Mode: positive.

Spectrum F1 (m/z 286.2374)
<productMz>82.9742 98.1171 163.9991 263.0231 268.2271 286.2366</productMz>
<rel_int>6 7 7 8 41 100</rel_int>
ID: Ion formula C16H32NO3+; adduct and structure open. RT = 3.4 min.
Annotated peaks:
  m/z 286.2366 C16H32NO3+ (precursor)
  m/z 268.2271 C16H30NO2+ (loss of H2O)

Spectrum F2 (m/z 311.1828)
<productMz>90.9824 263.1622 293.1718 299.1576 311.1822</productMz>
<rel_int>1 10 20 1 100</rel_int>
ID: Ion formula C15H28NaO5+; adduct and structure open. RT = 2.6 min.
Annotated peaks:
  m/z 311.1822 C15H28NaO5+ (precursor)
  m/z 293.1718 C15H26NaO4+ (loss of H2O)
  m/z 263.1622 C14H24NaO3+ (loss of CH4O2)

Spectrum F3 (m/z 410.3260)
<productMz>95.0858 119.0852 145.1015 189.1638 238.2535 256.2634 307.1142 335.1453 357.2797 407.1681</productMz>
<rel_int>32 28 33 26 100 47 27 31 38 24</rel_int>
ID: Ion formula C24H44NO4+; adduct and structure open. RT = 5.8 min.
Annotated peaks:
  m/z 357.2797 C24H37O2+ (loss of 2 H2O + NH3)
  m/z 256.2634 C16H34NO+
  m/z 238.2535 C16H32N+
  m/z 189.1638 C14H21+
  m/z 145.1015 C11H13+
  m/z 119.0852 C9H11+
  m/z 95.0858 C7H11+

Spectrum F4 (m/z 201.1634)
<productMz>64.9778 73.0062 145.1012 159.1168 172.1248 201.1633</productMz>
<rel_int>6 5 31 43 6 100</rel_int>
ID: Ion formula C15H21+; adduct and structure open. RT = 8.1 min.
Annotated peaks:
  m/z 201.1633 C15H21+ (precursor)
  m/z 172.1248 C13H16+•
  m/z 159.1168 C12H15+ (loss of C3H6)
  m/z 145.1012 C11H13+ (loss of C4H8)

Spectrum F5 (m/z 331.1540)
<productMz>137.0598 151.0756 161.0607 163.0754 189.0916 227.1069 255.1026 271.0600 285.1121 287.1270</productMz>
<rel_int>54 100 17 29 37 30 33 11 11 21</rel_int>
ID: C19H23O5+; most likely C19H22O5 as [M+H]+. No structure assigned. RT = 3.6 min.
Annotated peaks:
  m/z 287.1270 C17H19O4+ (loss of C2H4O)
  m/z 285.1121 C17H17O4+ (loss of C2H6O)
  m/z 255.1026 C16H15O3+ (loss of C3H8O2)
  m/z 227.1069 C15H15O2+
  m/z 189.0916 C12H13O2+
  m/z 163.0754 C10H11O2+
  m/z 161.0607 C10H9O2+
  m/z 151.0756 C9H11O2+
  m/z 137.0598 C8H9O2+

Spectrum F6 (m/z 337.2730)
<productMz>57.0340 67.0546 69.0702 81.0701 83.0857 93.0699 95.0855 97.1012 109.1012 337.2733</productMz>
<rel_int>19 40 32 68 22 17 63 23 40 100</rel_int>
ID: Lipid MG 18:2 (C21H38O4, [M+H-H2O]+); chains and positions are not fixed. RT = 7.3 min.
Annotated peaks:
  m/z 337.2733 C21H37O3+ (precursor)
  m/z 109.1012 C8H13+
  m/z 97.1012 C7H13+
  m/z 95.0855 C7H11+
  m/z 93.0699 C7H9+
  m/z 83.0857 C6H11+
  m/z 81.0701 C6H9+
  m/z 69.0702 C5H9+
  m/z 67.0546 C5H7+
  m/z 57.0340 C3H5O+

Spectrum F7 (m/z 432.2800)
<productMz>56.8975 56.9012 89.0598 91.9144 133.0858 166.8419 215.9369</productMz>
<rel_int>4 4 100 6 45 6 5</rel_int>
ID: Ion formula C18H42NO10+; adduct and structure open. RT = 2.6 min.
Annotated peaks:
  m/z 133.0858 C6H13O3+
  m/z 89.0598 C4H9O2+

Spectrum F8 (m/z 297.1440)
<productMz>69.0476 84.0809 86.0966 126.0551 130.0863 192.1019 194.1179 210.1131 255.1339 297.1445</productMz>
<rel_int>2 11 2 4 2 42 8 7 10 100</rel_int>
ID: C14H21N2O5+; most likely C14H20N2O5 as [M+H]+. No structure assigned. RT = 0.5 min.
Annotated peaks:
  m/z 297.1445 C14H21N2O5+ (precursor)
  m/z 255.1339 C12H19N2O4+ (loss of C2H2O)
  m/z 210.1131 C11H16NO3+ (loss of C3H5NO2)
  m/z 194.1179 C11H16NO2+
  m/z 192.1019 C11H14NO2+
  m/z 130.0863 C6H12NO2+
  m/z 126.0551 C6H8NO2+
  m/z 86.0966 C5H12N+
  m/z 84.0809 C5H10N+
Possible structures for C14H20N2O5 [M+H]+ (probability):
  CC(=O)NC(CCCCn1cc(O)c(=O)cc1C)C(=O)O (in silico) 7%
  CC(=O)NC(CCCCn1ccc(=O)c(O)c1C)C(=O)O (in silico) 5%
  CC(=O)NC(CCCCNCC(=O)c1ccco1)C(=O)O (in silico) 4%
  other 84%

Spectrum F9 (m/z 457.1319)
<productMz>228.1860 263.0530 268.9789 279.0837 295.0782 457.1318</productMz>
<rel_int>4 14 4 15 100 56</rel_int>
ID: C18H26NaO12+; most likely C18H26O12 as [M+Na]+. No structure assigned. RT = 2.3 min.
Annotated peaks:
  m/z 457.1318 C18H26NaO12+ (precursor)
  m/z 295.0782 C12H16NaO7+
  m/z 279.0837 C12H16NaO6+
  m/z 263.0530 C11H12NaO6+
Possible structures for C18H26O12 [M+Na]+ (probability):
  COC(=O)CC1C(C(=O)OC)=COC(OC2OC(CO)C(O)C(O)C2O)C1=CCO 40%
  other 60%

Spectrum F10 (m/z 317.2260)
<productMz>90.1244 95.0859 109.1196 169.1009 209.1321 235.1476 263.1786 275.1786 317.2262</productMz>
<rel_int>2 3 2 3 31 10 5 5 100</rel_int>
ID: Tentative composition C24H29+. RT = 4.6 min.
Annotated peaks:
  m/z 317.2262 C24H29+ (precursor)
  m/z 275.1786 C21H23+ (loss of C3H6)
  m/z 263.1786 C20H23+ (loss of C4H6)
  m/z 235.1476 C18H19+ (loss of C6H10)
  m/z 209.1321 C16H17+
  m/z 169.1009 C13H13+
  m/z 95.0859 C7H11+

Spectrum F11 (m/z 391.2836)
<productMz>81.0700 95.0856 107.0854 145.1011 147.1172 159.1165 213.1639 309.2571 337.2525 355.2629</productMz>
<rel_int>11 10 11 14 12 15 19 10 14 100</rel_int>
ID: Neutral formula C24H40O5 ([M+H-H2O]+); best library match cholic acid, SMILES CC(CCC(=O)O)C1CCC2C3C(O)CC4CC(O)CCC4(C)C3CC(O)C12C. The isomer 1,3,12-Trihydroxycholan-24-oic acid (CC(CCC(=O)O)C1CCC2C3CCC4CC(O)CC(O)C4(C)C3CC(O)C12C) fits about as well. RT = 4.9 min.
Annotated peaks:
  m/z 355.2629 C24H35O2+ (loss of 2 H2O)
  m/z 337.2525 C24H33O+ (loss of 3 H2O)
  m/z 309.2571 C23H33+ (loss of CH6O4)
  m/z 213.1639 C16H21+
  m/z 159.1165 C12H15+
  m/z 147.1172 C11H15+
  m/z 145.1011 C11H13+
  m/z 107.0854 C8H11+
  m/z 95.0856 C7H11+
  m/z 81.0700 C6H9+

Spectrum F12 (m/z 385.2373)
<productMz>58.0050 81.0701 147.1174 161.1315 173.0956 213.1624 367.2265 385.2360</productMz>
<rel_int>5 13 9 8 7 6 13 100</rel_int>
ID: Tentative composition C24H33O4+. RT = 4.9 min.
Annotated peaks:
  m/z 385.2360 C24H33O4+ (precursor)
  m/z 367.2265 C24H31O3+ (loss of H2O)
  m/z 173.0956 C12H13O+
  m/z 147.1174 C11H15+
  m/z 81.0701 C6H9+

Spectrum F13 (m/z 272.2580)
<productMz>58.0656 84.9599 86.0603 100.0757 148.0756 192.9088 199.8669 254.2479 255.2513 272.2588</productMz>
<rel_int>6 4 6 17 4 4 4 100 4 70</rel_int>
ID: C16H34NO2+; most likely C16H33NO2 as [M+H]+. No structure assigned. RT = 5.1 min.
Annotated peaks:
  m/z 272.2588 C16H34NO2+ (precursor)
  m/z 254.2479 C16H32NO+ (loss of H2O)
  m/z 100.0757 C5H10NO+
  m/z 86.0603 C4H8NO+
  m/z 58.0656 C3H8N+
Possible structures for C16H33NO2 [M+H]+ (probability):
  CCCCCCCCCCCCN1CCOC(O)C1 (in silico) 11%
  other 89%

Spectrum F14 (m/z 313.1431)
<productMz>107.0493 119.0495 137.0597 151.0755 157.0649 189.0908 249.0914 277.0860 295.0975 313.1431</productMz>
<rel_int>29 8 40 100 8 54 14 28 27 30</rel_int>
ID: Ion formula C19H21O4+; adduct and structure open. RT = 3.6 min.
Annotated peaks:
  m/z 313.1431 C19H21O4+ (precursor)
  m/z 249.0914 C17H13O2+ (loss of C2H8O2)
  m/z 189.0908 C12H13O2+
  m/z 157.0649 C11H9O+
  m/z 151.0755 C9H11O2+
  m/z 137.0597 C8H9O2+
  m/z 119.0495 C8H7O+
  m/z 107.0493 C7H7O+

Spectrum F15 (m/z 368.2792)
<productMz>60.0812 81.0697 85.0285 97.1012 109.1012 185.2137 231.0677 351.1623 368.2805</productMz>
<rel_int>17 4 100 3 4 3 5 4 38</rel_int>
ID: Ion formula C21H38NO4+; adduct and structure open. RT = 5.3 min.
Annotated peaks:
  m/z 368.2805 C21H38NO4+ (precursor)
  m/z 109.1012 C8H13+
  m/z 85.0285 C4H5O2+
  m/z 81.0697 C6H9+
  m/z 60.0812 C3H10N+

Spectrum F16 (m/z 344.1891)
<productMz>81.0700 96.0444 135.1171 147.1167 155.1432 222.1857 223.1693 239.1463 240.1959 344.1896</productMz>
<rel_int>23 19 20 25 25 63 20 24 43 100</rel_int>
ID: C17H30NO4S+; most likely C17H29NO4S as [M+H]+. No structure assigned. RT = 4.8 min.
Annotated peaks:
  m/z 344.1896 C17H30NO4S+ (precursor)
  m/z 240.1959 C14H26NO2+
  m/z 239.1463 C14H23OS+
  m/z 223.1693 C14H23O2+
  m/z 222.1857 C14H24NO+
  m/z 155.1432 C10H19O+
  m/z 147.1167 C11H15+
  m/z 135.1171 C10H15+
  m/z 96.0444 C5H6NO+
  m/z 81.0700 C6H9+

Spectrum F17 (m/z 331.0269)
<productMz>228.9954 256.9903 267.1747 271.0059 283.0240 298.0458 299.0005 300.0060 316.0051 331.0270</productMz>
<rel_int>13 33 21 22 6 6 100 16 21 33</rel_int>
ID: Formula C16H10O6S ([M+H]+), rings plus double bonds: 12. No structure assigned. RT = 4.0 min.
Annotated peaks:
  m/z 331.0270 C16H11O6S+ (precursor)
  m/z 316.0051 C15H8O6S+•

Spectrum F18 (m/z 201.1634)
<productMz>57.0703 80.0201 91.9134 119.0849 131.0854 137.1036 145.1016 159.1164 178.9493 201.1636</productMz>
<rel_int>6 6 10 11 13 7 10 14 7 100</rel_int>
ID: Ion formula C15H21+; adduct and structure open. RT = 5.2 min.
Annotated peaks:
  m/z 201.1636 C15H21+ (precursor)
  m/z 159.1164 C12H15+ (loss of C3H6)
  m/z 145.1016 C11H13+ (loss of C4H8)
  m/z 131.0854 C10H11+ (loss of C5H10)
  m/z 119.0849 C9H11+ (loss of C6H10)
  m/z 57.0703 C4H9+

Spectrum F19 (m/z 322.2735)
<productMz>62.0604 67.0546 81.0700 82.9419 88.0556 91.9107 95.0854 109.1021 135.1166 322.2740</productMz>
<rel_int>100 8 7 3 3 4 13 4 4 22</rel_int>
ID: C20H36NO2+; most likely C20H35NO2 as [M+H]+. No structure assigned. RT = 6.5 min.
Annotated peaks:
  m/z 322.2740 C20H36NO2+ (precursor)
  m/z 135.1166 C10H15+
  m/z 95.0854 C7H11+
  m/z 81.0700 C6H9+
  m/z 67.0546 C5H7+
  m/z 62.0604 C2H8NO+

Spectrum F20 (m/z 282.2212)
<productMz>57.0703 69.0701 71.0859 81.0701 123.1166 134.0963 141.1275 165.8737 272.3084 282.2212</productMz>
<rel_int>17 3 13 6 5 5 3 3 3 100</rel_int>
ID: Ion formula C20H28N+; adduct and structure open. RT = 8.1 min.
Annotated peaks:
  m/z 282.2212 C20H28N+ (precursor)
  m/z 134.0963 C9H12N+
  m/z 123.1166 C9H15+
  m/z 81.0701 C6H9+
  m/z 71.0859 C5H11+
  m/z 69.0701 C5H9+
  m/z 57.0703 C4H9+

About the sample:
Organism or sample type: Mus musculus
Mass spectrometer: Q Exactive
Strain: C57BL/6N
Latitude and longitude as deposited: 40.10 N, 107.25 W
Time: day 48
Method: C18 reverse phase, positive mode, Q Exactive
Treatment: vehicle (borate-buffered saline)
Setting: chronic disruption of rhythms
Material: feces
Social defeat: SD
Project: ONR Primary - Stool
Accession: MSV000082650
